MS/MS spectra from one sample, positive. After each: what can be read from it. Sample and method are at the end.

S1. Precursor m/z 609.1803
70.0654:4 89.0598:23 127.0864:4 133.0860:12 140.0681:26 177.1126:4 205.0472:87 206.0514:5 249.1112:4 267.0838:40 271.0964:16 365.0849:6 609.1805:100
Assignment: Likely formula C26H34O15 ([M+Na]+, ion C26H34NaO15+). Observed at 1.8 min.
Structure candidates for C26H34O15 [M+Na]+, most likely first: COc1cc(C(=O)OCC2OC(OC(CO)C(O)c3cc(OC)c(O)c(OC)c3)C(O)C(O)C2O)cc(OC)c1O: 0.16; other: 0.84
Peak formulas, by exact mass: 609.1805 = C26H34NaO15+ (precursor); 271.0964 = C16H15O4+; 267.0838 = C11H16NaO6+; 205.0472 = C9H10NaO4+; 177.1126 = C8H17O4+; 133.0860 = C6H13O3+; 89.0598 = C4H9O2+

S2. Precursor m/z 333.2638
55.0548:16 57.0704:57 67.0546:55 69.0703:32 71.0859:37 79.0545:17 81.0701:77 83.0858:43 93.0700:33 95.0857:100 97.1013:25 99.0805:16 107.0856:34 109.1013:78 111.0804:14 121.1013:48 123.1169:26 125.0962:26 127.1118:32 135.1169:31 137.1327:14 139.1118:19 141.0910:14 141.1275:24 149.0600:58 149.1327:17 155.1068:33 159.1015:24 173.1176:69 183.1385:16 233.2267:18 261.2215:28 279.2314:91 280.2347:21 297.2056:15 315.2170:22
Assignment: Likely formula C18H36O5 ([M+H]+, ion C18H37O5+). Observed at 3.5 min.
Structure candidates for C18H36O5 [M+H]+, most likely first: CCCCCC(O)C(O)CC(O)CCCCCCCCC(=O)O (in silico): 0.05; 9,10,13-trihydroxystearic acid, CCCCCC(O)CCC(O)C(O)CCCCCCCC(=O)O: 0.04; 9,12,13-trihydroxyoctadecanoic acid, CCCCCC(O)C(O)CCC(O)CCCCCCCC(=O)O (in silico): 0.03; other: 0.88
Peak formulas, by exact mass: 279.2314 = C18H31O2+; 261.2215 = C18H29O+; 233.2267 = C17H29+; 183.1385 = C11H19O2+; 173.1176 = C9H17O3+; 159.1015 = C8H15O3+; 155.1068 = C9H15O2+; 149.1327 = C11H17+; 141.1275 = C9H17O+; 141.0910 = C8H13O2+; 139.1118 = C9H15O+; 137.1327 = C10H17+; 135.1169 = C10H15+; 127.1118 = C8H15O+; 125.0962 = C8H13O+; 123.1169 = C9H15+; 121.1013 = C9H13+; 111.0804 = C7H11O+; 109.1013 = C8H13+; 107.0856 = C8H11+; 99.0805 = C6H11O+; 97.1013 = C7H13+; 95.0857 = C7H11+; 93.0700 = C7H9+; 83.0858 = C6H11+; 81.0701 = C6H9+; 79.0545 = C6H7+; 71.0859 = C5H11+; 69.0703 = C5H9+; 67.0546 = C5H7+; 57.0704 = C4H9+; 55.0548 = C4H7+

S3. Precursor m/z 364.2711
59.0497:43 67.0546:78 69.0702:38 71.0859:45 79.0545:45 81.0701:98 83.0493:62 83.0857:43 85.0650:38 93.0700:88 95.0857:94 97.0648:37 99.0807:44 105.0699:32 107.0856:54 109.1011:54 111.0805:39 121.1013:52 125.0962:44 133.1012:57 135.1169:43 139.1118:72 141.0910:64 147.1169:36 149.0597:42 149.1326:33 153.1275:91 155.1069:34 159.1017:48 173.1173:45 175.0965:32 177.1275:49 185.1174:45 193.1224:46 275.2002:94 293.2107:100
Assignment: Likely formula C18H34O6 ([M+NH4]+, ion C18H38NO6+). Class: Fatty Acyls. Observed at 2.6 min.
Peak formulas, by exact mass: 293.2107 = C18H29O3+; 275.2002 = C18H27O2+; 193.1224 = C12H17O2+; 185.1174 = C10H17O3+; 177.1275 = C12H17O+; 175.0965 = C8H15O4+; 173.1173 = C9H17O3+; 159.1017 = C8H15O3+; 155.1069 = C9H15O2+; 153.1275 = C10H17O+; 149.1326 = C11H17+; 149.0597 = C9H9O2+; 147.1169 = C11H15+; 141.0910 = C8H13O2+; 139.1118 = C9H15O+; 135.1169 = C10H15+; 133.1012 = C10H13+; 125.0962 = C8H13O+; 121.1013 = C9H13+; 111.0805 = C7H11O+; 109.1011 = C8H13+; 107.0856 = C8H11+; 105.0699 = C8H9+; 99.0807 = C6H11O+; 97.0648 = C6H9O+; 95.0857 = C7H11+; 93.0700 = C7H9+; 85.0650 = C5H9O+; 83.0857 = C6H11+; 83.0493 = C5H7O+; 81.0701 = C6H9+; 79.0545 = C6H7+; 71.0859 = C5H11+; 69.0702 = C5H9+; 67.0546 = C5H7+; 59.0497 = C3H7O+

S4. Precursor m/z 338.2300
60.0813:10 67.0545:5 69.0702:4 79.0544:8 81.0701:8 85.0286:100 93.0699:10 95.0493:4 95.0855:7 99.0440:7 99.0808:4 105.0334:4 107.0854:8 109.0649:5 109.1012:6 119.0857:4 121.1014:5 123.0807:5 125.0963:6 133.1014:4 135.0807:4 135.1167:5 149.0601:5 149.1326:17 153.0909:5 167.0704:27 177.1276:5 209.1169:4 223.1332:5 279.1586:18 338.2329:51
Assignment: The ion is C19H32NO4+. Class: Fatty Acyls. Observed at 2.9 min.
Peak formulas, by exact mass: 338.2329 = C19H32NO4+ (precursor); 279.1586 = C16H23O4+; 223.1332 = C13H19O3+; 209.1169 = C12H17O3+; 177.1276 = C12H17O+; 167.0704 = C9H11O3+; 153.0909 = C9H13O2+; 149.1326 = C11H17+; 149.0601 = C9H9O2+; 135.1167 = C10H15+; 135.0807 = C9H11O+; 133.1014 = C10H13+; 125.0963 = C8H13O+; 123.0807 = C8H11O+; 121.1014 = C9H13+; 119.0857 = C9H11+; 109.1012 = C8H13+; 109.0649 = C7H9O+; 107.0854 = C8H11+; 105.0334 = C7H5O+; 99.0808 = C6H11O+; 99.0440 = C5H7O2+; 95.0855 = C7H11+; 95.0493 = C6H7O+; 93.0699 = C7H9+; 85.0286 = C4H5O2+; 81.0701 = C6H9+; 79.0544 = C6H7+; 69.0702 = C5H9+; 67.0545 = C5H7+; 60.0813 = C3H10N+

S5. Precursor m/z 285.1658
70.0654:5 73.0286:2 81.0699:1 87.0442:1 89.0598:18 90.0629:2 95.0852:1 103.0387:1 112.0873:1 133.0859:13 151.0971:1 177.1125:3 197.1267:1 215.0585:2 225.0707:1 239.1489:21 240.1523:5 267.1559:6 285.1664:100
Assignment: C10H25N2O7+ fits the precursor and fragments; [M+H]+ of C10H24N2O7. Structure not assigned. Observed at 1.2 min.
Peak formulas, by exact mass: 285.1664 = C10H25N2O7+ (precursor); 267.1559 = C10H23N2O6+; 177.1125 = C8H17O4+; 151.0971 = C6H15O4+; 133.0859 = C6H13O3+; 103.0387 = C4H7O3+; 95.0852 = C7H11+; 89.0598 = C4H9O2+; 87.0442 = C4H7O2+; 81.0699 = C6H9+; 73.0286 = C3H5O2+; 70.0654 = C4H8N+

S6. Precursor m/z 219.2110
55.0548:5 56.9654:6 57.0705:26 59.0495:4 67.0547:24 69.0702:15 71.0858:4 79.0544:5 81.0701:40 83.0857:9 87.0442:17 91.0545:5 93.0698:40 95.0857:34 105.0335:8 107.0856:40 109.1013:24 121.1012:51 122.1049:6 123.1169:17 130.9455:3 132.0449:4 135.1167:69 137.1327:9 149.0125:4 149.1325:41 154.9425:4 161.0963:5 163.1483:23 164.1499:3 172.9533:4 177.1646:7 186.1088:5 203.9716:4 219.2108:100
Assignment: The ion is C16H27+. Observed at 4.1 min.
Peak formulas, by exact mass: 219.2108 = C16H27+ (precursor); 177.1646 = C13H21+; 163.1483 = C12H19+; 149.1325 = C11H17+; 137.1327 = C10H17+; 135.1167 = C10H15+; 123.1169 = C9H15+; 121.1012 = C9H13+; 109.1013 = C8H13+; 107.0856 = C8H11+; 95.0857 = C7H11+; 93.0698 = C7H9+; 91.0545 = C7H7+; 83.0857 = C6H11+; 81.0701 = C6H9+; 79.0544 = C6H7+; 71.0858 = C5H11+; 69.0702 = C5H9+; 67.0547 = C5H7+; 57.0705 = C4H9+; 55.0548 = C4H7+

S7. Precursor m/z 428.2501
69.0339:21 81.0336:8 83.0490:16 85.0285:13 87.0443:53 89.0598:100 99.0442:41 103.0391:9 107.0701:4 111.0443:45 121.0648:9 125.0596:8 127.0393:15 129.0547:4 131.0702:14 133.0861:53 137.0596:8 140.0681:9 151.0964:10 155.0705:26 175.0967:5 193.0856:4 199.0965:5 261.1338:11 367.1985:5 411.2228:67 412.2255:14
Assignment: Likely formula C18H34O10 ([M+NH4]+, ion C18H38NO10+). Observed at 1.8 min.
Peak formulas, by exact mass: 411.2228 = C18H35O10+; 367.1985 = C16H31O9+; 199.0965 = C10H15O4+; 193.0856 = C11H13O3+; 175.0967 = C8H15O4+; 155.0705 = C8H11O3+; 151.0964 = C6H15O4+; 137.0596 = C8H9O2+; 133.0861 = C6H13O3+; 131.0702 = C6H11O3+; 129.0547 = C6H9O3+; 127.0393 = C6H7O3+; 125.0596 = C7H9O2+; 121.0648 = C8H9O+; 111.0443 = C6H7O2+; 107.0701 = C4H11O3+; 103.0391 = C4H7O3+; 99.0442 = C5H7O2+; 89.0598 = C4H9O2+; 87.0443 = C4H7O2+; 85.0285 = C4H5O2+; 83.0490 = C5H7O+; 81.0336 = C5H5O+; 69.0339 = C4H5O+

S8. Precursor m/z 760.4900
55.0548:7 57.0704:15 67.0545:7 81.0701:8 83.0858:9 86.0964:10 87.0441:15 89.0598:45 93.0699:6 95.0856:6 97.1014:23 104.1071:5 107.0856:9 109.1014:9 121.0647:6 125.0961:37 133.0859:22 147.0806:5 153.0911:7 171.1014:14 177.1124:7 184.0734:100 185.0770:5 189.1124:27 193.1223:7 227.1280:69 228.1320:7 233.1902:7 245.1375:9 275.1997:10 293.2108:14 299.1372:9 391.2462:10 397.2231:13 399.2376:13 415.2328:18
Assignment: Level 4: C43H71NO8P+. Observed at 4.1 min.
Peak formulas, by exact mass: 391.2462 = C23H35O5+; 293.2108 = C18H29O3+; 275.1997 = C18H27O2+; 245.1375 = C12H21O5+; 233.1902 = C16H25O+; 227.1280 = C12H19O4+; 193.1223 = C12H17O2+; 189.1124 = C9H17O4+; 184.0734 = C5H15NO4P+; 171.1014 = C9H15O3+; 153.0911 = C9H13O2+; 147.0806 = C10H11O+; 125.0961 = C8H13O+; 121.0647 = C8H9O+; 109.1014 = C8H13+; 107.0856 = C8H11+; 104.1071 = C5H14NO+; 97.1014 = C7H13+; 95.0856 = C7H11+; 93.0699 = C7H9+; 87.0441 = C4H7O2+; 86.0964 = C5H12N+; 83.0858 = C6H11+; 81.0701 = C6H9+; 67.0545 = C5H7+; 57.0704 = C4H9+; 55.0548 = C4H7+

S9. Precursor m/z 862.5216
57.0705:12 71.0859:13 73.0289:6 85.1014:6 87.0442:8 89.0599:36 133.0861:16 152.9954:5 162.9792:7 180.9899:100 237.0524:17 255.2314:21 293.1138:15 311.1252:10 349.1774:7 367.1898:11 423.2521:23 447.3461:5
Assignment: Likely formula C20H39O7P ([2M+NH4]+, ion C40H82NO14P2+). Class: Organic phosphonic acids and derivatives. This ion alone may not settle the call. Observed at 4.7 min.
Peak formulas, by exact mass: 447.3461 = C28H47O4+; 349.1774 = C16H30O6P+; 311.1252 = C12H24O7P+; 293.1138 = C12H22O6P+; 255.2314 = C16H31O2+; 237.0524 = C8H14O6P+; 180.9899 = C4H6O6P+; 162.9792 = C4H4O5P+; 152.9954 = C3H6O5P+; 133.0861 = C6H13O3+; 89.0599 = C4H9O2+; 87.0442 = C4H7O2+; 85.1014 = C6H13+; 73.0289 = C3H5O2+; 71.0859 = C5H11+; 57.0705 = C4H9+

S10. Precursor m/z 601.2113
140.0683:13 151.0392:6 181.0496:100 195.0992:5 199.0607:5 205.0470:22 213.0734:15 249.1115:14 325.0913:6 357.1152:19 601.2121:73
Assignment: The ion is C26H42NaO10S2+. This ion alone may not settle the call. Observed at 1.9 min.
Peak formulas, by exact mass: 601.2121 = C26H42NaO10S2+ (precursor); 249.1115 = C14H17O4+; 205.0470 = C9H10NaO4+; 195.0992 = C9H16NaO3+; 181.0496 = C9H9O4+; 151.0392 = C8H7O3+

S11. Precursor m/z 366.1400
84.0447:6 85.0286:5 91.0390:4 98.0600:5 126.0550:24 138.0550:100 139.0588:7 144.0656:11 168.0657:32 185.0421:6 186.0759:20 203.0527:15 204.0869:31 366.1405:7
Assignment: Gal.beta.1-4GlcNAc, CC(=O)NC1C(O)OC(CO)C(OC2OC(CO)C(O)C(O)C2O)C1O or a close isomer (C14H25NO11, [M+H-H2O]+). Class: Organooxygen compounds. Observed at 0.4 min.
Structure candidates for C14H25NO11 [M+H-H2O]+, most likely first: Glycan Lacto-N-biose, CC(=O)NC1C(O)OC(CO)C(O)C1OC1OC(CO)C(O)C(O)C1O: 0.06; Gal.beta.1-4GlcNAc, CC(=O)NC1C(O)OC(CO)C(OC2OC(CO)C(O)C(O)C2O)C1O: 0.04; other: 0.90
Peak formulas, by exact mass: 366.1405 = C14H24NO10+ (precursor); 204.0869 = C8H14NO5+; 186.0759 = C8H12NO4+; 168.0657 = C8H10NO3+; 144.0656 = C6H10NO3+; 138.0550 = C7H8NO2+; 126.0550 = C6H8NO2+; 98.0600 = C5H8NO+; 91.0390 = C3H7O3+; 85.0286 = C4H5O2+; 84.0447 = C4H6NO+

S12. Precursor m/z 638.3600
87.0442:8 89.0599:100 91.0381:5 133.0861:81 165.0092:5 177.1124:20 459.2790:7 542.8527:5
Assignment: Likely formula C26H52O16 ([M+NH4]+, ion C26H56NO16+). Class: Organooxygen compounds. Observed at 1.9 min.
Structure candidates for C26H52O16 [M+NH4]+, most likely first: OCCOCCOCCOCCOCCOCCOCCOCCOCCOCCOC1OC(CO)C(O)C(O)C1O (in silico): 0.18; OCCOCCOCCOCCOCCOCCOCCOCCOCCOCCOCC1OC(O)C(O)C(O)C1O: 0.04; other: 0.78
Peak formulas, by exact mass: 459.2790 = C20H43O11+; 177.1124 = C8H17O4+; 133.0861 = C6H13O3+; 91.0381 = C3H7O3+; 89.0599 = C4H9O2+; 87.0442 = C4H7O2+

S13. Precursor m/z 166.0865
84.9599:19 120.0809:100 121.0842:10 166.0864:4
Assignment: Level 2: Phenylalanine | C9H11NO2 | [M+H]+ | NC(Cc1ccccc1)C(=O)O. Class: Carboxylic acids and derivatives. Observed at 0.5 min.
Peak formulas, by exact mass: 166.0864 = C9H12NO2+ (precursor); 120.0809 = C8H10N+

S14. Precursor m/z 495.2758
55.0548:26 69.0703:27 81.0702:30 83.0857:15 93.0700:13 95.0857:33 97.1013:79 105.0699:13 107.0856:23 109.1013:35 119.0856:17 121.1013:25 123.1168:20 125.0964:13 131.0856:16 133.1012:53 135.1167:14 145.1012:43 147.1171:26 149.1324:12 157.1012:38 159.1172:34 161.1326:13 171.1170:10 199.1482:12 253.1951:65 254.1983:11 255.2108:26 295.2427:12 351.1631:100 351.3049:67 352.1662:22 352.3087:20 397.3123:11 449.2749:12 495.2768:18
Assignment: Ion C27H43O6S+; neutral C27H42O6S, RDBE 7; structure open. Observed at 3.1 min.
Peak formulas, by exact mass: 495.2768 = C27H43O6S+ (precursor); 449.2749 = C26H41O4S+; 397.3123 = C27H41O2+; 351.3049 = C26H39+; 351.1631 = C19H27O4S+; 295.2427 = C22H31+; 255.2108 = C19H27+; 253.1951 = C19H25+; 199.1482 = C15H19+; 171.1170 = C13H15+; 161.1326 = C12H17+; 159.1172 = C12H15+; 157.1012 = C12H13+; 149.1324 = C11H17+; 147.1171 = C11H15+; 145.1012 = C11H13+; 135.1167 = C10H15+; 133.1012 = C10H13+; 131.0856 = C10H11+; 125.0964 = C8H13O+; 123.1168 = C9H15+; 121.1013 = C9H13+; 119.0856 = C9H11+; 109.1013 = C8H13+; 107.0856 = C8H11+; 105.0699 = C8H9+; 97.1013 = C7H13+; 95.0857 = C7H11+; 93.0700 = C7H9+; 83.0857 = C6H11+; 81.0702 = C6H9+; 69.0703 = C5H9+; 55.0548 = C4H7+

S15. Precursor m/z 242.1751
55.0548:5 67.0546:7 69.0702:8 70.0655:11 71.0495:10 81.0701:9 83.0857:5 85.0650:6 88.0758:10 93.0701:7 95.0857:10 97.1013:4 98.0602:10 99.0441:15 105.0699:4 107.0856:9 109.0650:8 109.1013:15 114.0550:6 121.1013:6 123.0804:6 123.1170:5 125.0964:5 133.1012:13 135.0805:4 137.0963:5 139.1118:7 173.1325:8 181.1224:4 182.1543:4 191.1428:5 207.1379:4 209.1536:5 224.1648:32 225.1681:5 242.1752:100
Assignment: The ion is C13H24NO3+. Observed at 2.8 min.
Structure candidates for C13H20O3 [M+NH4]+, most likely first: Furfuryl octanoate, CCCCCCCC(=O)OCc1ccco1: 0.14; other: 0.86
Peak formulas, by exact mass: 242.1752 = C13H24NO3+ (precursor); 224.1648 = C13H22NO2+; 207.1379 = C13H19O2+; 182.1543 = C11H20NO+; 181.1224 = C11H17O2+; 139.1118 = C9H15O+; 137.0963 = C9H13O+; 133.1012 = C10H13+; 125.0964 = C8H13O+; 123.1170 = C9H15+; 123.0804 = C8H11O+; 121.1013 = C9H13+; 114.0550 = C5H8NO2+; 109.1013 = C8H13+; 109.0650 = C7H9O+; 107.0856 = C8H11+; 105.0699 = C8H9+; 99.0441 = C5H7O2+; 98.0602 = C5H8NO+; 97.1013 = C7H13+; 95.0857 = C7H11+; 93.0701 = C7H9+; 88.0758 = C4H10NO+; 85.0650 = C5H9O+; 83.0857 = C6H11+; 81.0701 = C6H9+; 71.0495 = C4H7O+; 70.0655 = C4H8N+; 69.0702 = C5H9+; 67.0546 = C5H7+; 55.0548 = C4H7+

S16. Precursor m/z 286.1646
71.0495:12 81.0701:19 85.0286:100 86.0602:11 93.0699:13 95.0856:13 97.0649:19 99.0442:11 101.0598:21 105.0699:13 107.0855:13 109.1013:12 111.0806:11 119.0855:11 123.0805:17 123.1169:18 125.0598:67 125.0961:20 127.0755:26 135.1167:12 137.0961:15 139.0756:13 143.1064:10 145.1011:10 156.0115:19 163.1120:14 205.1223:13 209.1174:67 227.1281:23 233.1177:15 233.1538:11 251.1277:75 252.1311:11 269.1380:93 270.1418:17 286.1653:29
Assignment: [M+H]+ of CAR 7:2;O, C14H23NO5 (rule-based lipid annotation). Observed at 2.4 min.
Peak formulas, by exact mass: 286.1653 = C14H24NO5+ (precursor); 269.1380 = C14H21O5+; 251.1277 = C14H19O4+; 233.1177 = C14H17O3+; 227.1281 = C12H19O4+; 209.1174 = C12H17O3+; 205.1223 = C13H17O2+; 163.1120 = C11H15O+; 145.1011 = C11H13+; 143.1064 = C8H15O2+; 139.0756 = C8H11O2+; 137.0961 = C9H13O+; 135.1167 = C10H15+; 127.0755 = C7H11O2+; 125.0961 = C8H13O+; 125.0598 = C7H9O2+; 123.1169 = C9H15+; 123.0805 = C8H11O+; 119.0855 = C9H11+; 111.0806 = C7H11O+; 109.1013 = C8H13+; 107.0855 = C8H11+; 105.0699 = C8H9+; 101.0598 = C5H9O2+; 99.0442 = C5H7O2+; 97.0649 = C6H9O+; 95.0856 = C7H11+; 93.0699 = C7H9+; 86.0602 = C4H8NO+; 85.0286 = C4H5O2+; 81.0701 = C6H9+; 71.0495 = C4H7O+

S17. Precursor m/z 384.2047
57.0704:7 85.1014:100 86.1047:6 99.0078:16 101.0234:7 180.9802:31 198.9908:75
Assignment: Likely formula C16H30O7S ([M+NH4]+, ion C16H34NO7S+). Class: Fatty Acyls. Observed at 3.5 min.
Structure candidates for C16H30O7S [M+NH4]+, most likely first: 1,4-di(hexan-2-yloxy)-1,4-dioxobutane-2-sulfonic acid, CCCCC(C)OC(=O)CC(C(=O)OC(C)CCCC)S(=O)(=O)O: 0.06; CC(C)CC(C)OC(=O)CC(C(=O)OC(C)CC(C)C)S(=O)(=O)O: 0.05; 1,4-bis(2-ethylbutoxy)-1,4-dioxobutane-2-sulfonic acid, CCC(CC)COC(=O)CC(C(=O)OCC(CC)CC)S(=O)(=O)O: 0.04; 1,4-dihexoxy-1,4-dioxobutane-2-sulfonic acid, CCCCCCOC(=O)CC(C(=O)OCCCCCC)S(=O)(=O)O: 0.03; CC(OC(=O)CC(C(=O)OC(C)C(C)(C)C)S(=O)(=O)O)C(C)(C)C: 0.03; other: 0.79
Peak formulas, by exact mass: 198.9908 = C4H7O7S+; 180.9802 = C4H5O6S+; 101.0234 = C4H5O3+; 99.0078 = C4H3O3+; 85.1014 = C6H13+; 57.0704 = C4H9+

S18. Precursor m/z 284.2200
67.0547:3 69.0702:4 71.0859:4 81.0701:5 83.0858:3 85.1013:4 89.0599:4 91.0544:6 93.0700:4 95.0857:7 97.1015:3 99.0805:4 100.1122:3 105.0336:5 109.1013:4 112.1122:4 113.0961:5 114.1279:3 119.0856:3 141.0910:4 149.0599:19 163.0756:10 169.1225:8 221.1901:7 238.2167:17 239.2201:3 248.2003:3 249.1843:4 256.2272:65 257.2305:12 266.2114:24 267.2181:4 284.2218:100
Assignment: The ion is C16H30NO3+. Observed at 3.6 min.
Peak formulas, by exact mass: 284.2218 = C16H30NO3+ (precursor); 266.2114 = C16H28NO2+; 256.2272 = C15H30NO2+; 249.1843 = C16H25O2+; 248.2003 = C16H26NO+; 238.2167 = C15H28NO+; 221.1901 = C15H25O+; 169.1225 = C10H17O2+; 149.0599 = C9H9O2+; 141.0910 = C8H13O2+; 119.0856 = C9H11+; 114.1279 = C7H16N+; 113.0961 = C7H13O+; 112.1122 = C7H14N+; 109.1013 = C8H13+; 105.0336 = C7H5O+; 100.1122 = C6H14N+; 99.0805 = C6H11O+; 97.1015 = C7H13+; 95.0857 = C7H11+; 93.0700 = C7H9+; 91.0544 = C7H7+; 85.1013 = C6H13+; 83.0858 = C6H11+; 81.0701 = C6H9+; 71.0859 = C5H11+; 69.0702 = C5H9+; 67.0547 = C5H7+

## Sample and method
Organism: Homo sapiens
Acquired on: Q Exactive
Method: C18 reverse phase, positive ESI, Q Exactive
Material: feces
Time: day 7
Extract: ethanol-water (9:1)
